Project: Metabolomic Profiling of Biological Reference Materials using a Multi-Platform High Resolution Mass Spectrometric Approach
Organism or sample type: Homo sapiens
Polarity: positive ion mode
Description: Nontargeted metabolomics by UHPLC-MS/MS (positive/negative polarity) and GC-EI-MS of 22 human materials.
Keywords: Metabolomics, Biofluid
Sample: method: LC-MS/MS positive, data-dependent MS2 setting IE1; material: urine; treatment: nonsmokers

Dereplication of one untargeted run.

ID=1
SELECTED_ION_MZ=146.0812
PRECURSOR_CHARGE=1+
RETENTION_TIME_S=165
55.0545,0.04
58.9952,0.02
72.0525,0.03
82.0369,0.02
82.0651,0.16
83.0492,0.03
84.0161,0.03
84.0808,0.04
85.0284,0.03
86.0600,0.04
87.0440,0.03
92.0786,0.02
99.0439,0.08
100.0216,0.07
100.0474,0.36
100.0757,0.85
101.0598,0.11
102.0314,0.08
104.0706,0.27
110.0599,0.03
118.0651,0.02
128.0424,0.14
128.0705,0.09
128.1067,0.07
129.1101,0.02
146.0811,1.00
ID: C6H12NO3+; most likely C6H11NO3 as [M+H]+. No structure assigned.
Peak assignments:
55.0545 C4H7+
82.0651 C5H8N+
84.0808 C5H10N+
86.0600 C4H8NO+
99.0439 C5H7O2+
100.0757 C5H10NO+
101.0598 C5H9O2+
104.0706 C4H10NO2+
128.0705 C6H10NO2+
146.0811 C6H12NO3+ (precursor)

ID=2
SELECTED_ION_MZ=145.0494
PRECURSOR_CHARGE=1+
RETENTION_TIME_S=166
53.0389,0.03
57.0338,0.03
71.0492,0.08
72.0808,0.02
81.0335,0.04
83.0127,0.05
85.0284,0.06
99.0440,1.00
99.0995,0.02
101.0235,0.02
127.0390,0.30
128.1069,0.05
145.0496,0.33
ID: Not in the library, but it fragments like 3-Methylglutaric acid (CC(CC(=O)O)CC(=O)O) offset by -2.0157 = -H2. (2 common, 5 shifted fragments) Formula C6H8O4, [M+H]+. Suggests two fewer hydrogens (one more ring or double bond). The link is tentative.
Peak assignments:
53.0389 C4H5+
57.0338 C3H5O+
81.0335 C5H5O+
99.0440 C5H7O2+
127.0390 C6H7O3+
145.0496 C6H9O4+ (precursor)

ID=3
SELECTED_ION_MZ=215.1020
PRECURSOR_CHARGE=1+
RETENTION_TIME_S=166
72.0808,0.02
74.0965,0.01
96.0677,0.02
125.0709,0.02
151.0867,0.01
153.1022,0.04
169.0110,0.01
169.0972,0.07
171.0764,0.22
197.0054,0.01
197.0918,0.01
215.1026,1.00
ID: C9H15N2O4+; most likely C9H14N2O4 as [M+H]+. No structure assigned.
Ranked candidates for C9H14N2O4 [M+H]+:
12% CC(O)C(O)(Cc1cncn1C)C(=O)O (in silico)
88% not listed
Peak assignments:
72.0808 C4H10N+
74.0965 C4H12N+
125.0709 C6H9N2O+
153.1022 C8H13N2O+
169.0972 C8H13N2O2+
171.0764 C7H11N2O3+
197.0918 C9H13N2O3+
215.1026 C9H15N2O4+ (precursor)

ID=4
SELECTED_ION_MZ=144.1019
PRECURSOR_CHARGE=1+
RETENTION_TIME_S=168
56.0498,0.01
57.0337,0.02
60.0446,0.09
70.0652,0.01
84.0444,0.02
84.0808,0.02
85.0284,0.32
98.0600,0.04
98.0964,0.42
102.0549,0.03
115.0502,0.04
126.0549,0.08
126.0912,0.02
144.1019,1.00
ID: Composition C7H14NO2+; not identified further.
Peak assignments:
60.0446 C2H6NO+
84.0444 C4H6NO+
85.0284 C4H5O2+
98.0600 C5H8NO+
98.0964 C6H12N+
102.0549 C4H8NO2+
126.0912 C7H12NO+
144.1019 C7H14NO2+ (precursor)

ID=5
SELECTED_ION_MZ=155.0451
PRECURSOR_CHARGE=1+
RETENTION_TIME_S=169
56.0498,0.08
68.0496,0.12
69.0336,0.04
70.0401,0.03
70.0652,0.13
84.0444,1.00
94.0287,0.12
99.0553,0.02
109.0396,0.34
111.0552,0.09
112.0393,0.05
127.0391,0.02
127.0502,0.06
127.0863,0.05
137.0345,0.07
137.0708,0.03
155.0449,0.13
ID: C6H7N2O3+; most likely C6H6N2O3 as [M+H]+. No structure assigned.
Peak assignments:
56.0498 C3H6N+
68.0496 C4H6N+
69.0336 C4H5O+
84.0444 C4H6NO+
94.0287 C5H4NO+
109.0396 C5H5N2O+
111.0552 C5H7N2O+
112.0393 C5H6NO2+
127.0502 C5H7N2O2+
137.0345 C6H5N2O2+
155.0449 C6H7N2O3+ (precursor)
